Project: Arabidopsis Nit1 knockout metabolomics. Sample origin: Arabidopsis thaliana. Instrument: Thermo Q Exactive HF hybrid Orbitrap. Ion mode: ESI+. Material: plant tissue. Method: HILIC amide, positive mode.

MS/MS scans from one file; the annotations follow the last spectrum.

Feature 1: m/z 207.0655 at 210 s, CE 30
strong (>30%): 95.086 119.049 [C8H7O+ (C3H4O3 lost)] 123.080 [C8H11O+ (C3O3 lost)] 147.044 [C9H7O2+ (C2H4O2 lost)] 175.039 [C10H7O3+ (CH4O lost)] 207.065 [C11H11O4+ precursor]
medium (5-30%): 67.054 [C5H7+] 85.065 91.054 [C7H7+] 107.086 [C8H11+ (C3O4 lost)] 113.060 119.086 [C9H11+ (C2O4 lost)] 121.101 123.117 147.117 149.096 157.040 161.133 165.127 179.070 [C10H11O3+ (CO lost)] 189.127 192.042 [C10H8O4+•]
weak (<5%): 85.028 93.070 105.070 135.117 137.096 147.080 151.148 163.111 164.047 171.117 179.143
Feature 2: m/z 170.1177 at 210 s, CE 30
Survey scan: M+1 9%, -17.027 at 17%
strong (>30%): 55.055 [C4H7+] 83.086 [C6H11+ (C3H5NO2 lost)] 97.101 [C7H13+ (C2H3NO2 lost)] 107.086 [C8H11+ (CH5NO2 lost)] 124.112 [C8H14N+ (CH2O2 lost)] 125.096 [C8H13O+ (CH3NO lost)] 125.107 135.080 [C9H11O+ (H2O + NH3 lost)] 142.123 [C8H16NO+ (CO lost)] 152.071 170.118 [C9H16NO2+ precursor]
medium (5-30%): 55.018 [C3H3O+] 57.070 [C4H9+] 67.054 [C5H7+] 69.034 [C4H5O+] 79.054 [C6H7+ (C3H9NO2 lost)] 81.070 [C6H9+ (C3H7NO2 lost)] 86.060 [C4H8NO+ (C5H8O lost)] 93.070 [C7H9+ (C2H7NO2 lost)] 100.076 [C5H10NO+ (C4H6O lost)] 100.112 [C6H14N+ (C3H2O2 lost)] 109.101 [C8H13+ (CH3NO2 lost)] 111.081 [C7H11O+ (C2H5NO lost)] 124.076 [C7H10NO+ (C2H6O lost)] 152.107 [C9H14NO+ (H2O lost)] 153.091 [C9H13O2+ (NH3 lost)]
weak (<5%): 58.065 69.070 [C5H9+] 72.044 83.049 84.081 98.096 110.024 117.070 126.063 153.038
Feature 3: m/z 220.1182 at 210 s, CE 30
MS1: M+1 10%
strong (>30%): 90.055 [C3H8NO2+] 202.107 [C9H16NO4+ (H2O lost)] 220.118 [C9H18NO5+ precursor]
medium (5-30%): 72.045 [C3H6NO+] 85.065 [C5H9O+] 98.024 [C4H4NO2+] 103.075 [C5H11O2+] 116.034 [C4H6NO3+] 124.076 [C7H10NO+ (C2H8O4 lost)] 142.086 [C7H12NO2+ (C2H6O3 lost)] 184.097 [C9H14NO3+ (2 H2O lost)]
weak (<5%): 69.070 [C5H9+] 95.049 [C6H7O+] 160.097 [C7H14NO3+ (C2H4O2 lost)] 166.087 [C9H12NO2+ (3 H2O lost)] 174.112 [C8H16NO3+ (CH2O2 lost)]

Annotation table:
1 (207.0655): [M+H-H2O]+ of C11H12O5: Sinapic acid, COc1cc(C=CC(=O)O)cc(OC)c1O, or an isomer much like it. Likely class: Cinnamic acids and derivatives.
Possible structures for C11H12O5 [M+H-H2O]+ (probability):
- Sinapic acid, COc1cc(C=CC(=O)O)cc(OC)c1O, p=40%
- not listed, p=60%
2 (170.1177): The ion is C9H16NO2+.
3 (220.1182): [M+H]+, C9H17NO5, CC(C)(CO)C(O)C(=O)NCCC(=O)O, pantothenic acid [level 2]. (Organic oxygen compounds > Organooxygen compounds)
